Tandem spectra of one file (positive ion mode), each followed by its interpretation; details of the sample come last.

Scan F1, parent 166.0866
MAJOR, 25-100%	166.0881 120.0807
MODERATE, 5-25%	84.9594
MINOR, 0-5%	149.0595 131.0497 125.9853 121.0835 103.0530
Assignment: [M+H]+ of C9H11NO2: Phenylalanine, NC(Cc1ccccc1)C(=O)O. Class: Carboxylic acids and derivatives. Retention 58 s.
Peak formulas, by exact mass: m/z 103.0530 C8H7+ (loss of CH5NO2); m/z 120.0807 C8H10N+ phenylalanine immonium; m/z 131.0497 C9H7O+ (loss of H2O + NH3); m/z 166.0881 C9H12NO2+ (precursor)
Chance of each structure for C9H11NO2 [M+H]+: 90% Phenylalanine, NC(Cc1ccccc1)C(=O)O; 10% none of these

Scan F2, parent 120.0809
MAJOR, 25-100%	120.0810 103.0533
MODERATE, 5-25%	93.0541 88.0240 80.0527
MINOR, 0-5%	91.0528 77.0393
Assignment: The ion is C8H10N+. Retention 69 s.
Peak formulas, by exact mass: m/z 77.0393 C6H5+ (loss of C2H5N); m/z 103.0533 C8H7+ (loss of NH3); m/z 120.0810 C8H10N+ (precursor)

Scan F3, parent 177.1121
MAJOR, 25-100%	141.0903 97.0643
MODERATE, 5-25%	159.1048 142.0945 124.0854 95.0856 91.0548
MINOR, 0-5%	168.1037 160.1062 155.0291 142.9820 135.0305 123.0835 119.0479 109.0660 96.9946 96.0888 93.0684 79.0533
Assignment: Likely formula C8H16O4 ([M+H]+, ion C8H17O4+). Retention 149 s.
Peak formulas, by exact mass: m/z 91.0548 C7H7+ (loss of CH10O4); m/z 95.0856 C7H11+ (loss of CH6O4); m/z 97.0643 C6H9O+ (loss of C2H8O3); m/z 141.0903 C8H13O2+ (loss of 2 H2O)
Chance of each structure for C8H16O4 [M+H]+: 8% CC(O)C1(O)CCC(O)OC1C (in silico); 4% 2,3-Dihydropyrenophorolic acid, CC(O)CCC(O)CCC(=O)O; 88% none of these

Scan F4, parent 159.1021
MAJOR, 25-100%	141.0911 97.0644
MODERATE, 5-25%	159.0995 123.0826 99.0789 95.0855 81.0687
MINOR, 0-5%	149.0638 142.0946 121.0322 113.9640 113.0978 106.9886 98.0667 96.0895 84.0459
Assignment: Likely formula C8H14O3 ([M+H]+, ion C8H15O3+). Retention 157 s.
Peak formulas, by exact mass: m/z 81.0687 C6H9+ (loss of C2H6O3); m/z 95.0855 C7H11+ (loss of CH2O2 + H2O); m/z 97.0644 C6H9O+ (loss of C2H6O2); m/z 141.0911 C8H13O2+ (loss of H2O)
Chance of each structure for C8H14O3 [M+H]+: 10% 7-keto-n-caprylic acid, CC(=O)CCCCCC(=O)O; 90% none of these

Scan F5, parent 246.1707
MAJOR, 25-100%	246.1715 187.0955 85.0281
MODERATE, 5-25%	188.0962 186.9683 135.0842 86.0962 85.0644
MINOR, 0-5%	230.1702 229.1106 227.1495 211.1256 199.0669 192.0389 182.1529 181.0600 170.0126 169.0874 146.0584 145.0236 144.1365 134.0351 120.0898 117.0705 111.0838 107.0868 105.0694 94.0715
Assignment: The ion is C12H24NO4+. Retention 159 s.
Peak formulas, by exact mass: m/z 85.0281 C4H5O2+; m/z 85.0644 C5H9O+; m/z 86.0962 C5H12N+; m/z 107.0868 C8H11+; m/z 117.0705 C9H9+; m/z 187.0955 C9H15O4+ (loss of C3H9N); m/z 246.1715 C12H24NO4+ (precursor)

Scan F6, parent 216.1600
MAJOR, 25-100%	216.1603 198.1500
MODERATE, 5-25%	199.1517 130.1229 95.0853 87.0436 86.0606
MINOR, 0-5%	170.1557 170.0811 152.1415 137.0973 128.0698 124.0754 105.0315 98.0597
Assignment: Likely formula C11H21NO3 ([M+H]+, ion C11H22NO3+). Class: Carboxylic acids and derivatives. Retention 164 s.
Peak formulas, by exact mass: m/z 86.0606 C4H8NO+; m/z 87.0436 C4H7O2+; m/z 95.0853 C7H11+; m/z 98.0597 C5H8NO+; m/z 130.1229 C7H16NO+ (loss of C4H6O2); m/z 198.1500 C11H20NO2+ (loss of H2O); m/z 216.1603 C11H22NO3+ (precursor)

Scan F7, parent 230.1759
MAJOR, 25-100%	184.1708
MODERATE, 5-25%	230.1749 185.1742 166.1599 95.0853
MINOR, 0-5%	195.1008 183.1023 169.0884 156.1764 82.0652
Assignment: Likely formula C12H23NO3 ([M+H]+, ion C12H24NO3+). Retention 171 s.
Peak formulas, by exact mass: m/z 95.0853 C7H11+; m/z 166.1599 C11H20N+ (loss of CH2O2 + H2O); m/z 184.1708 C11H22NO+ (loss of CH2O2); m/z 230.1749 C12H24NO3+ (precursor)

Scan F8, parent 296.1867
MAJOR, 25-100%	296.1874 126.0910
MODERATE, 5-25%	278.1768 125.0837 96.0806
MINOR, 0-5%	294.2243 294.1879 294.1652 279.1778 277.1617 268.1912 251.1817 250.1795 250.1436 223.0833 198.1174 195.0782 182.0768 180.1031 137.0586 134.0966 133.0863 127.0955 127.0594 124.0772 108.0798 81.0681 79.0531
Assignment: Likely formula C16H25NO4 ([M+H]+, ion C16H26NO4+). Retention 171 s.
Peak formulas, by exact mass: m/z 79.0531 C6H7+; m/z 96.0806 C6H10N+; m/z 108.0798 C7H10N+; m/z 126.0910 C7H12NO+; m/z 134.0966 C9H12N+; m/z 137.0586 C8H9O2+; m/z 180.1031 C10H14NO2+; m/z 250.1436 C14H20NO3+ (loss of C2H6O); m/z 250.1795 C15H24NO2+ (loss of CH2O2); m/z 268.1912 C15H26NO3+ (loss of CO); m/z 278.1768 C16H24NO3+ (loss of H2O); m/z 296.1874 C16H26NO4+ (precursor)
Chance of each structure for C16H25NO4 [M+H]+: 21% O=C(C1CCOC2(CCOC2)C1)C1CN2CCCC2CO1; 79% none of these

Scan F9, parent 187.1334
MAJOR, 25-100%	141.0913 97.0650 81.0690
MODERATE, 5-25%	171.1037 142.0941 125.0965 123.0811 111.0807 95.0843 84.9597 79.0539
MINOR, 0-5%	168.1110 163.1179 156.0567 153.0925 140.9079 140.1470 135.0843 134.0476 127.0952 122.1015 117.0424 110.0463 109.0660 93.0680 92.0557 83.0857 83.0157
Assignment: Likely formula C10H18O3 ([M+H]+, ion C10H19O3+). Retention 172 s.
Peak formulas, by exact mass: m/z 79.0539 C6H7+; m/z 81.0690 C6H9+; m/z 97.0650 C6H9O+ (loss of C4H10O2); m/z 109.0660 C7H9O+ (loss of C3H10O2); m/z 111.0807 C7H11O+ (loss of C3H8O2); m/z 123.0811 C8H11O+ (loss of C2H8O2); m/z 125.0965 C8H13O+ (loss of C2H6O2); m/z 141.0913 C8H13O2+ (loss of C2H6O)

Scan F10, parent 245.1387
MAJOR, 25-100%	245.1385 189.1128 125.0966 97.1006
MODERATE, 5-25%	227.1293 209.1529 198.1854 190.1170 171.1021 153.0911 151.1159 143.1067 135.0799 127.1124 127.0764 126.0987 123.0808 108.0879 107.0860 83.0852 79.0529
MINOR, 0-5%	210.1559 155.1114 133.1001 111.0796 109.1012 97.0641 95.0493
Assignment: The ion is C12H21O5+. Retention 172 s.
Peak formulas, by exact mass: m/z 83.0852 C6H11+; m/z 95.0493 C6H7O+; m/z 97.0641 C6H9O+; m/z 97.1006 C7H13+; m/z 107.0860 C8H11+; m/z 109.1012 C8H13+; m/z 111.0796 C7H11O+; m/z 123.0808 C8H11O+; m/z 125.0966 C8H13O+; m/z 127.0764 C7H11O2+; m/z 127.1124 C8H15O+; m/z 133.1001 C10H13+; m/z 135.0799 C9H11O+; m/z 143.1067 C8H15O2+; m/z 153.0911 C9H13O2+ (loss of C3H8O3); m/z 171.1021 C9H15O3+ (loss of C3H6O2); m/z 189.1128 C9H17O4+ (loss of C3H4O); m/z 227.1293 C12H19O4+ (loss of H2O); m/z 245.1385 C12H21O5+ (precursor)

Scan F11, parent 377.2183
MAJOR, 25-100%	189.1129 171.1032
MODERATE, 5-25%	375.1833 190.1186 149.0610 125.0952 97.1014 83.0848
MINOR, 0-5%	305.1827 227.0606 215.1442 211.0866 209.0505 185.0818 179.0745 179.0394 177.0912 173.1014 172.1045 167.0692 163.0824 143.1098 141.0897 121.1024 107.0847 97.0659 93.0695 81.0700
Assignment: The ion is C18H33O8+. Class: Fatty Acyls. Retention 179 s.
Peak formulas, by exact mass: m/z 83.0848 C6H11+; m/z 97.1014 C7H13+; m/z 125.0952 C8H13O+; m/z 149.0610 C9H9O2+; m/z 189.1129 C9H17O4+

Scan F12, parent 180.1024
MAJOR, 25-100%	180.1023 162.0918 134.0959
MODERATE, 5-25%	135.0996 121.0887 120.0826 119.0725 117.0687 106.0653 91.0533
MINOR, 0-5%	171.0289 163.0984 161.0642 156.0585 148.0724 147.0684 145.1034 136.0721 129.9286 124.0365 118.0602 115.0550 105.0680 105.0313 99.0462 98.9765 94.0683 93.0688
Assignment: Likely formula C10H13NO2 ([M+H]+, ion C10H14NO2+). Retention 189 s.
Peak formulas, by exact mass: m/z 91.0533 C7H7+ (loss of C3H7NO2); m/z 93.0688 C7H9+ (loss of C3H5NO2); m/z 106.0653 C7H8N+ (loss of C3H6O2); m/z 115.0550 C9H7+ (loss of CH7NO2); m/z 117.0687 C9H9+ (loss of CH5NO2); m/z 119.0725 C8H9N+•; m/z 121.0887 C8H11N+•; m/z 134.0959 C9H12N+ (loss of CH2O2); m/z 147.0684 C9H9NO+•; m/z 162.0918 C10H12NO+ (loss of H2O); m/z 180.1023 C10H14NO2+ (precursor)

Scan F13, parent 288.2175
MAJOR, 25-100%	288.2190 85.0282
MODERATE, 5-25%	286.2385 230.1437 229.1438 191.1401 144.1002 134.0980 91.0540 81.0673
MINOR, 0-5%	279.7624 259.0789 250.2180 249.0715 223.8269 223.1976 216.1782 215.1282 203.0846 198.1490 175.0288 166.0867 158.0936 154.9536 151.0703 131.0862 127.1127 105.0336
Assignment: The ion is C15H30NO4+. Class: Fatty Acyls. Retention 190 s.
Peak formulas, by exact mass: m/z 85.0282 C4H5O2+; m/z 91.0540 C7H7+; m/z 215.1282 C11H19O4+ (loss of C4H11N); m/z 229.1438 C12H21O4+ (loss of C3H9N); m/z 288.2190 C15H30NO4+ (precursor)

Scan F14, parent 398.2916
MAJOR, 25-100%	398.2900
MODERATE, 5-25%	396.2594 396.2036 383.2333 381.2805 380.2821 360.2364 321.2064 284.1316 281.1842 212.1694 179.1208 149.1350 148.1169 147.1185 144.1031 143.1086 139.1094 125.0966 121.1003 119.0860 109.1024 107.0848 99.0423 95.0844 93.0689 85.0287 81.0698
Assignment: [M+H]+ of CAR 15:2;O, C22H39NO5 (rule-based lipid annotation). Retention 198 s.
Peak formulas, by exact mass: m/z 81.0698 C6H9+; m/z 85.0287 C4H5O2+; m/z 93.0689 C7H9+; m/z 95.0844 C7H11+; m/z 107.0848 C8H11+; m/z 109.1024 C8H13+; m/z 119.0860 C9H11+; m/z 121.1003 C9H13+; m/z 125.0966 C8H13O+; m/z 144.1031 C7H14NO2+; m/z 321.2064 C19H29O4+ (loss of C3H11NO); m/z 380.2821 C22H38NO4+ (loss of H2O); m/z 398.2900 C22H40NO5+ (precursor)

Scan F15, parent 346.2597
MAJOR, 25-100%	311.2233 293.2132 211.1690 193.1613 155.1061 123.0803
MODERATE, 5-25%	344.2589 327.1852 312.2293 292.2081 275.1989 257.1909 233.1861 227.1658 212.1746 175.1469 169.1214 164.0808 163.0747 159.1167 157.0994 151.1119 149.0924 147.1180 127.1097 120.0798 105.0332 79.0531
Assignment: Likely formula C18H32O5 ([M+NH4]+, ion C18H36NO5+). Retention 198 s.
Peak formulas, by exact mass: m/z 79.0531 C6H7+; m/z 105.0332 C7H5O+; m/z 123.0803 C8H11O+; m/z 147.1180 C11H15+; m/z 151.1119 C10H15O+; m/z 155.1061 C9H15O2+; m/z 159.1167 C12H15+; m/z 163.0747 C10H11O2+; m/z 169.1214 C10H17O2+; m/z 175.1469 C13H19+; m/z 211.1690 C13H23O2+; m/z 227.1658 C13H23O3+; m/z 257.1909 C18H25O+ (loss of H11NO4); m/z 275.1989 C18H27O2+ (loss of H9NO3); m/z 293.2132 C18H29O3+ (loss of 2 H2O + NH3); m/z 311.2233 C18H31O4+ (loss of H2O + NH3)

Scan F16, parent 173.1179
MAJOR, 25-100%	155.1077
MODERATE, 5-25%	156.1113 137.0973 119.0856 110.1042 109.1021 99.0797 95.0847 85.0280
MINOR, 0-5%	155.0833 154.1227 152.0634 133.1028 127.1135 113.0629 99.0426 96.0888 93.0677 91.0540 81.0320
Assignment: Likely formula C9H16O3 ([M+H]+, ion C9H17O3+). Retention 200 s.
Peak formulas, by exact mass: m/z 85.0280 C4H5O2+ (loss of C5H12O); m/z 95.0847 C7H11+ (loss of C2H6O3); m/z 99.0797 C6H11O+ (loss of C3H6O2); m/z 109.1021 C8H13+ (loss of CH2O2 + H2O); m/z 119.0856 C9H11+ (loss of 3 H2O); m/z 137.0973 C9H13O+ (loss of 2 H2O); m/z 155.1077 C9H15O2+ (loss of H2O)
Chance of each structure for C9H16O3 [M+H]+: 20% 4-oxononanoic acid, CCCCCC(=O)CCC(=O)O; 6% 6-(2-hydroxybutyl)oxan-2-one, CCC(O)CC1CCCC(=O)O1; 74% none of these

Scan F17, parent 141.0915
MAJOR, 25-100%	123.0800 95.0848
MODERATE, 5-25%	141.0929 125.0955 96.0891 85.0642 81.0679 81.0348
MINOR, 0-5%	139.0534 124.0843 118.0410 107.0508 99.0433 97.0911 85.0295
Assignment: The ion is C8H13O2+. Retention 201 s.
Peak formulas, by exact mass: m/z 81.0348 C5H5O+ (loss of C3H8O); m/z 85.0642 C5H9O+ (loss of C3H4O); m/z 95.0848 C7H11+ (loss of CH2O2); m/z 99.0433 C5H7O2+ (loss of C3H6); m/z 123.0800 C8H11O+ (loss of H2O)

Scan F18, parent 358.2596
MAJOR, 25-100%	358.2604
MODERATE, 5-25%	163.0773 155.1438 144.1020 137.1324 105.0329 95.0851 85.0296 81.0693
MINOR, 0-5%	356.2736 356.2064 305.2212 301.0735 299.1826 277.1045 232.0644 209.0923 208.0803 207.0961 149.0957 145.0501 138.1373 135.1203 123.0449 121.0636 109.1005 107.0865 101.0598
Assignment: CAR 12:1;O, C19H35NO5, [M+H]+; acylcarnitine by its class-specific fragments. Only the carbons, unsaturation and extra oxygens of the chain are known. Retention 203 s.
Peak formulas, by exact mass: m/z 81.0693 C6H9+; m/z 85.0296 C4H5O2+; m/z 95.0851 C7H11+; m/z 101.0598 C5H9O2+; m/z 105.0329 C7H5O+; m/z 107.0865 C8H11+; m/z 109.1005 C8H13+; m/z 121.0636 C8H9O+; m/z 123.0449 C7H7O2+; m/z 137.1324 C10H17+; m/z 144.1020 C7H14NO2+; m/z 145.0501 C6H9O4+; m/z 149.0957 C10H13O+; m/z 155.1438 C10H19O+; m/z 358.2604 C19H36NO5+ (precursor)

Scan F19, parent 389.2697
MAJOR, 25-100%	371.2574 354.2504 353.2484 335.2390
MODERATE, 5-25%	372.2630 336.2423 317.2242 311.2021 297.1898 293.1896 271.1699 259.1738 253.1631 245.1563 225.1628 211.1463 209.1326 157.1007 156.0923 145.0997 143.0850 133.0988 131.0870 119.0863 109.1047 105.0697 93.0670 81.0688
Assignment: The ion is C24H37O4+. Class: Steroids and steroid derivatives. Retention 218 s.
Peak formulas, by exact mass: m/z 81.0688 C6H9+; m/z 105.0697 C8H9+; m/z 119.0863 C9H11+; m/z 143.0850 C11H11+; m/z 157.1007 C12H13+; m/z 209.1326 C16H17+; m/z 225.1628 C17H21+; m/z 271.1699 C18H23O2+; m/z 293.1896 C21H25O+ (loss of C3H12O3); m/z 311.2021 C21H27O2+ (loss of C3H10O2); m/z 317.2242 C24H29+ (loss of H8O4); m/z 335.2390 C24H31O+ (loss of 3 H2O); m/z 353.2484 C24H33O2+ (loss of 2 H2O); m/z 371.2574 C24H35O3+ (loss of H2O)

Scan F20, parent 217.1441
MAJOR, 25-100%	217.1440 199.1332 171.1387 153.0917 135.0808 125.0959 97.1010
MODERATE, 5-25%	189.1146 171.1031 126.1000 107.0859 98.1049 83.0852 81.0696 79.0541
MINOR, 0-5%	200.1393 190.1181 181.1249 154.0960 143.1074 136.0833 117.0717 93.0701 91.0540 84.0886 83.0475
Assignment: The ion is C11H21O4+. Retention 219 s.
Peak formulas, by exact mass: m/z 79.0541 C6H7+; m/z 81.0696 C6H9+; m/z 83.0852 C6H11+; m/z 93.0701 C7H9+; m/z 97.1010 C7H13+; m/z 107.0859 C8H11+; m/z 125.0959 C8H13O+ (loss of C3H8O3); m/z 135.0808 C9H11O+ (loss of C2H10O3); m/z 153.0917 C9H13O2+ (loss of C2H8O2); m/z 171.1387 C10H19O2+ (loss of CH2O2); m/z 199.1332 C11H19O3+ (loss of H2O); m/z 217.1440 C11H21O4+ (precursor)

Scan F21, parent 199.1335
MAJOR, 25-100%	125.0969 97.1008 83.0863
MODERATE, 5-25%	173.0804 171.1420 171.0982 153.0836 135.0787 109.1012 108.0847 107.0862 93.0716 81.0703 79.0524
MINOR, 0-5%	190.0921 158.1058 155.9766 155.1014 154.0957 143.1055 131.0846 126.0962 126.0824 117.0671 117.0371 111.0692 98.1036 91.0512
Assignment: The ion is C11H19O3+. Retention 219 s.
Peak formulas, by exact mass: m/z 81.0703 C6H9+; m/z 83.0863 C6H11+; m/z 97.1008 C7H13+; m/z 107.0862 C8H11+ (loss of C3H8O3); m/z 109.1012 C8H13+ (loss of C3H6O3); m/z 125.0969 C8H13O+ (loss of C3H6O2); m/z 143.1055 C8H15O2+ (loss of C3H4O)
Chance of each structure for C11H20O4 [M+H-H2O]+: 30% azelaic acid monoethyl ester, CCOC(=O)CCCCCCCC(=O)O; 70% none of these

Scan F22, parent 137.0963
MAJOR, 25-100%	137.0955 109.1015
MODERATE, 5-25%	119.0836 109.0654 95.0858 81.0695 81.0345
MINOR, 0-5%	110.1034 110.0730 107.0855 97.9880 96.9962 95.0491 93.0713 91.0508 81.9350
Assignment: The ion is C9H13O+. Retention 225 s.
Peak formulas, by exact mass: m/z 81.0345 C5H5O+ (loss of C4H8); m/z 81.0695 C6H9+ (loss of C3H4O); m/z 95.0491 C6H7O+ (loss of C3H6); m/z 95.0858 C7H11+ (loss of C2H2O); m/z 107.0855 C8H11+ (loss of CH2O); m/z 109.0654 C7H9O+ (loss of C2H4); m/z 109.1015 C8H13+ (loss of CO); m/z 137.0955 C9H13O+ (precursor)

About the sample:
Organism: Homo sapiens
MS platform: maXis
Sample: material: stool; recent antibiotic use: <6 months; extract: ethanol extraction; clinical group: rotavirus vaccine non-responder
Data set: CMI - UVA Fecal Metabolomics 10.11.2018
